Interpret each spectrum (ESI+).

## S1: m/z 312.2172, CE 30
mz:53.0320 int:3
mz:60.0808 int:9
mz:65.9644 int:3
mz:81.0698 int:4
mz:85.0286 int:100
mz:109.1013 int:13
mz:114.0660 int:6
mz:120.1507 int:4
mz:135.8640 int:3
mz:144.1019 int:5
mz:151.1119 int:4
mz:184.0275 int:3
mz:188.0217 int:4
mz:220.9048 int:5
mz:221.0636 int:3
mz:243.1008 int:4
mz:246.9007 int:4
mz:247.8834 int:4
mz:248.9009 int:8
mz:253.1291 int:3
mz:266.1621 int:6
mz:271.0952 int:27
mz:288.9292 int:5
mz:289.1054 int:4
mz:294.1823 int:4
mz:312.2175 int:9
The ion is C17H30NO4+. Likely class: Fatty Acyls.
Peak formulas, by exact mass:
60.0808: C3H10N+
85.0286: C4H5O2+
109.1013: C8H13+
144.1019: C7H14NO2+
151.1119: C10H15O+
312.2175: C17H30NO4+ (precursor)

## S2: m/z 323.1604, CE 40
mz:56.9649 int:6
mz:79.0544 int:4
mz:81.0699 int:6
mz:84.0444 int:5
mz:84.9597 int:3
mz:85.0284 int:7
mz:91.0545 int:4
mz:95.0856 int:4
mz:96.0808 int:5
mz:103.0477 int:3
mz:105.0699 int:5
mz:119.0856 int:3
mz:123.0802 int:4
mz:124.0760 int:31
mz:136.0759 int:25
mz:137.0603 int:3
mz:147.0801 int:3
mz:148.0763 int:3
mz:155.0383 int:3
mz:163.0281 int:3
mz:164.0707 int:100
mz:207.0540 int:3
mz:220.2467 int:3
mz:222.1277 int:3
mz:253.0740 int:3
The ion is C16H23N2O5+.
Peak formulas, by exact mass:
79.0544: C6H7+
81.0699: C6H9+
84.0444: C4H6NO+
85.0284: C4H5O2+
95.0856: C7H11+
96.0808: C6H10N+
105.0699: C8H9+
124.0760: C7H10NO+
136.0759: C8H10NO+
164.0707: C9H10NO2+

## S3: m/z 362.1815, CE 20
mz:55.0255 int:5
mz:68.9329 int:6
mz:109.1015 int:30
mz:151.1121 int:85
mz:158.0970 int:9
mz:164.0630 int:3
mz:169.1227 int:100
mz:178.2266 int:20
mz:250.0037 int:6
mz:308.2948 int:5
Likely formula C16H24O8 ([M+NH4]+, ion C16H28NO8+).
Peak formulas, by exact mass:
109.1015: C8H13+
151.1121: C10H15O+
158.0970: C11H12N+
169.1227: C10H17O2+

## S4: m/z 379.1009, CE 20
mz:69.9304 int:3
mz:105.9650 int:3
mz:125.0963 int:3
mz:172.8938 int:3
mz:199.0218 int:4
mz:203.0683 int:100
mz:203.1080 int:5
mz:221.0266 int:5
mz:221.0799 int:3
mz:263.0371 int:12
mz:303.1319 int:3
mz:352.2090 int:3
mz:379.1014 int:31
Likely formula C16H20O9 ([M+Na]+, ion C16H20NaO9+).
Peak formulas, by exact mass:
203.0683: C10H12NaO3+
221.0266: C5H10NaO8+
263.0371: C7H12NaO9+
379.1014: C16H20NaO9+ (precursor)

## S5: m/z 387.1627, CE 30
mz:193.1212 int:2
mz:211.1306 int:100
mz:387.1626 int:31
Likely formula C16H28O9 ([M+Na]+, ion C16H28NaO9+).
Peak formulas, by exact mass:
211.1306: C10H20NaO3+
387.1626: C16H28NaO9+ (precursor)

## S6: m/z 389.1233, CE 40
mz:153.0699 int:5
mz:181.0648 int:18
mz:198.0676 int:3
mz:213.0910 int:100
The ion is C20H21O8+.
Peak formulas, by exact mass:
153.0699: C12H9+
181.0648: C13H9O+
213.0910: C14H13O2+

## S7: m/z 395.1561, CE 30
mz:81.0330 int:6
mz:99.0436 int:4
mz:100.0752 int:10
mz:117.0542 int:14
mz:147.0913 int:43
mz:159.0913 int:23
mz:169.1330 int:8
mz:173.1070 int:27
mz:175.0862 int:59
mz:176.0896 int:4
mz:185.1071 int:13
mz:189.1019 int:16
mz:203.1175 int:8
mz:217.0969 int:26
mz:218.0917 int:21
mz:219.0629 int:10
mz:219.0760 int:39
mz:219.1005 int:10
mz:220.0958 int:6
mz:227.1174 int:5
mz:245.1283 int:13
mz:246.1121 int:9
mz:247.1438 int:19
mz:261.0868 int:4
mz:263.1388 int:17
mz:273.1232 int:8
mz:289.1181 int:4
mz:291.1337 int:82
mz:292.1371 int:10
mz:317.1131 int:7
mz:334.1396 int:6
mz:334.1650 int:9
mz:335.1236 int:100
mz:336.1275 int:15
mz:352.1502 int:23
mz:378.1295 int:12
Likely formula C17H22N4O7 ([M+H]+, ion C17H23N4O7+).
Peak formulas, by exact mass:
81.0330: C5H5O+
99.0436: C5H7O2+
100.0752: C5H10NO+
117.0542: C5H9O3+
147.0913: C9H11N2+
159.0913: C10H11N2+
169.1330: C9H17N2O+
173.1070: C11H13N2+
175.0862: C10H11N2O+
185.1071: C12H13N2+
189.1019: C11H13N2O+
203.1175: C12H15N2O+
217.0969: C12H13N2O2+
219.0760: C11H11N2O3+
219.1005: C11H13N3O2+•
227.1174: C14H15N2O+
245.1283: C14H17N2O2+
246.1121: C14H16NO3+
247.1438: C14H19N2O2+
261.0868: C13H13N2O4+
263.1388: C14H19N2O3+
273.1232: C15H17N2O3+
291.1337: C15H19N2O4+
317.1131: C16H17N2O5+ (CH6N2O2 lost)
334.1396: C16H20N3O5+ (CH3NO2 lost)
335.1236: C16H19N2O6+ (CH4N2O lost)
352.1502: C16H22N3O6+ (HNCO lost)
378.1295: C17H20N3O7+ (NH3 lost)
Chance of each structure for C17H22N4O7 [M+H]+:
Cc1cc2nc(C(=O)NC(N)=O)c(=O)n(CC(O)C(O)C(O)CO)c2cc1C (in silico), p=0.11
something else, p=0.89

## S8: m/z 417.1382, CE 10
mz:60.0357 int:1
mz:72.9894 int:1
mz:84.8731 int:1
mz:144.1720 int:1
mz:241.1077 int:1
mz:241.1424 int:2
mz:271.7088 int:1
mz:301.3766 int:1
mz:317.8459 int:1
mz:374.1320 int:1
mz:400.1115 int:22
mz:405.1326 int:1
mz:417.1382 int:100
The ion is C14H21N6O9+. May be an in-source fragment.
Peak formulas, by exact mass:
374.1320: C13H20N5O8+ (HNCO lost)
400.1115: C14H18N5O9+ (NH3 lost)
417.1382: C14H21N6O9+ (precursor)

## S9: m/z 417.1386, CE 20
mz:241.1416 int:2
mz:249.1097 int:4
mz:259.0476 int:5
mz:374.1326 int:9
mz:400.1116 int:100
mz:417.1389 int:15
The ion is C14H21N6O9+. May be an in-source fragment.
Peak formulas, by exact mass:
249.1097: C10H13N6O2+
400.1116: C14H18N5O9+ (NH3 lost)
417.1389: C14H21N6O9+ (precursor)

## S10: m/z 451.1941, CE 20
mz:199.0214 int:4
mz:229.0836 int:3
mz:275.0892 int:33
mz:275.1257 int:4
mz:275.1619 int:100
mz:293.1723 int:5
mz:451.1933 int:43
Likely formula C21H32O9 ([M+Na]+, ion C21H32NaO9+).
Peak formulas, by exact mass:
275.0892: C13H16NaO5+
275.1257: C14H20NaO4+
275.1619: C15H24NaO3+
293.1723: C15H26NaO4+
451.1933: C21H32NaO9+ (precursor)

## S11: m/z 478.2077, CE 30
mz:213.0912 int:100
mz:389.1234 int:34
The ion is C24H32NO9+.
Peak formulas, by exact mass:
213.0912: C14H13O2+
389.1234: C20H21O8+ (C4H11NO lost)

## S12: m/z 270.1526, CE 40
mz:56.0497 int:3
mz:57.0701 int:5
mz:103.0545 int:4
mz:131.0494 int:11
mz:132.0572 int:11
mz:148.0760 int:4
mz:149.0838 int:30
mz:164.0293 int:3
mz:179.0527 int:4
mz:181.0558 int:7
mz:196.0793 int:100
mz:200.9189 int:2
Likely formula C14H23NO2S ([M+H]+, ion C14H24NO2S+).
Peak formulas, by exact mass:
57.0701: C4H9+
131.0494: C9H7O+
132.0572: C9H8O+•
149.0838: C9H11NO+•
196.0793: C10H14NOS+ (C4H10O lost)

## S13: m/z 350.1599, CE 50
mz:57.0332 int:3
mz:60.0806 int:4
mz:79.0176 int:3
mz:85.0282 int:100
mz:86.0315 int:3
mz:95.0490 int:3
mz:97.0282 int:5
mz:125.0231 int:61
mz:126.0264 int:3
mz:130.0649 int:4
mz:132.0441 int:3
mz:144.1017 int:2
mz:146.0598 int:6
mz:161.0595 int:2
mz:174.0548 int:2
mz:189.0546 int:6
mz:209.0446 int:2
The ion is C18H24NO6+.
Peak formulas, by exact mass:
85.0282: C4H5O2+
97.0282: C5H5O2+
125.0231: C6H5O3+
130.0649: C9H8N+
146.0598: C9H8NO+
189.0546: C11H9O3+

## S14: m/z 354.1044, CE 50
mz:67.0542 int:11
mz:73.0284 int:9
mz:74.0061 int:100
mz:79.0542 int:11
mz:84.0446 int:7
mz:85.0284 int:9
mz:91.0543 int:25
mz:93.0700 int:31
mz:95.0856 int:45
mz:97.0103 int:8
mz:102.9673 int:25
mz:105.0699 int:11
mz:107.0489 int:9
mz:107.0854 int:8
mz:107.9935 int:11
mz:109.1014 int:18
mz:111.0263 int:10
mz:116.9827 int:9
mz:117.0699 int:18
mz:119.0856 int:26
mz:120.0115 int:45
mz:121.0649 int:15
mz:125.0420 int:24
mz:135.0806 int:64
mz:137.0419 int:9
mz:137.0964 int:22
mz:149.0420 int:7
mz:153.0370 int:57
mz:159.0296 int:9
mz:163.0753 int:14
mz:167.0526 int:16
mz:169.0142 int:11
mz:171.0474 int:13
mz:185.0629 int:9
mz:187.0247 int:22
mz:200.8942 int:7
Likely formula C13H23NO6S2 ([M+H]+, ion C13H24NO6S2+). Likely class: Carboxylic acids and derivatives.
Peak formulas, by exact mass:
67.0542: C5H7+
73.0284: C3H5O2+
74.0061: C2H4NS+
79.0542: C6H7+
84.0446: C4H6NO+
85.0284: C4H5O2+
91.0543: C7H7+
93.0700: C7H9+
95.0856: C7H11+
97.0103: C5H5S+
102.9673: C3H3S2+
105.0699: C8H9+
107.0489: C7H7O+
107.0854: C8H11+
109.1014: C8H13+
111.0263: C6H7S+
117.0699: C9H9+
119.0856: C9H11+
120.0115: C3H6NO2S+
121.0649: C8H9O+
125.0420: C7H9S+
135.0806: C9H11O+
137.0419: C8H9S+
137.0964: C9H13O+
149.0420: C9H9S+
153.0370: C8H9OS+
163.0753: C10H11O2+
167.0526: C9H11OS+
171.0474: C8H11O2S+
185.0629: C9H13O2S+

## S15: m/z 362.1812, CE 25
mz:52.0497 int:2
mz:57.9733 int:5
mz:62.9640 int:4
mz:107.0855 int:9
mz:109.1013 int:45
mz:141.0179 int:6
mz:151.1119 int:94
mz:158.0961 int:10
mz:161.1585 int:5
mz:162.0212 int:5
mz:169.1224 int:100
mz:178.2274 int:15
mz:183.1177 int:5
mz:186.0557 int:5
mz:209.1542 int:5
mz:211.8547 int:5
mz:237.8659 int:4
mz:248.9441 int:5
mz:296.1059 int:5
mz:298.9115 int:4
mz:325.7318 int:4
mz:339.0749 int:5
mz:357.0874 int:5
Likely formula C16H24O8 ([M+NH4]+, ion C16H28NO8+).
Peak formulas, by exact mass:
107.0855: C8H11+
109.1013: C8H13+
141.0179: C6H5O4+
151.1119: C10H15O+
158.0961: C11H12N+
169.1224: C10H17O2+
183.1177: C14H15+
186.0557: C11H8NO2+
209.1542: C13H21O2+

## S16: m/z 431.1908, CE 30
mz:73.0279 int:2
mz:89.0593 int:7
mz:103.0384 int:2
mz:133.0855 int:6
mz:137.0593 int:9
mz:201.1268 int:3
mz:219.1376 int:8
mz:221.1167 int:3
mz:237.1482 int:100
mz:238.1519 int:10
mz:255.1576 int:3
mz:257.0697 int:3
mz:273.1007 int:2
The ion is C20H31O10+.
Peak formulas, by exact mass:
89.0593: C4H9O2+
133.0855: C6H13O3+
137.0593: C8H9O2+
219.1376: C14H19O2+
237.1482: C14H21O3+

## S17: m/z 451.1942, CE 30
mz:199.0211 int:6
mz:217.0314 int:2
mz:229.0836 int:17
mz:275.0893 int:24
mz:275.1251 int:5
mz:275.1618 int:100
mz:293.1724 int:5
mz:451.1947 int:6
Likely formula C21H32O9 ([M+Na]+, ion C21H32NaO9+).
Peak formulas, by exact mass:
199.0211: C6H8NaO6+
229.0836: C12H14NaO3+
275.0893: C13H16NaO5+
275.1251: C14H20NaO4+
275.1618: C15H24NaO3+
293.1724: C15H26NaO4+
451.1947: C21H32NaO9+ (precursor)

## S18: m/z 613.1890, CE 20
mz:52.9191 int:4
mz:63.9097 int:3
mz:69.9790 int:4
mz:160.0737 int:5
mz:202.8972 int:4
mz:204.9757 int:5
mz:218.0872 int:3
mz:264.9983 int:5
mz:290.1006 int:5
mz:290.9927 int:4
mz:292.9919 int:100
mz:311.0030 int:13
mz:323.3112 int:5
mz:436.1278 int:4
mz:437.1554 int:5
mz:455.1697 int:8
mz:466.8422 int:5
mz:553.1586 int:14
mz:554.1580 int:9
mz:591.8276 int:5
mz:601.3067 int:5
Ion C28H28ClF2N8O4+; neutral C28H27ClF2N8O4, RDBE 18; structure open.
Peak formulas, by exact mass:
204.9757: C4H2ClN4O4+
553.1586: C27H24ClF2N6O3+ (CH4N2O lost)

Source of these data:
Study organism: Homo sapiens
Project: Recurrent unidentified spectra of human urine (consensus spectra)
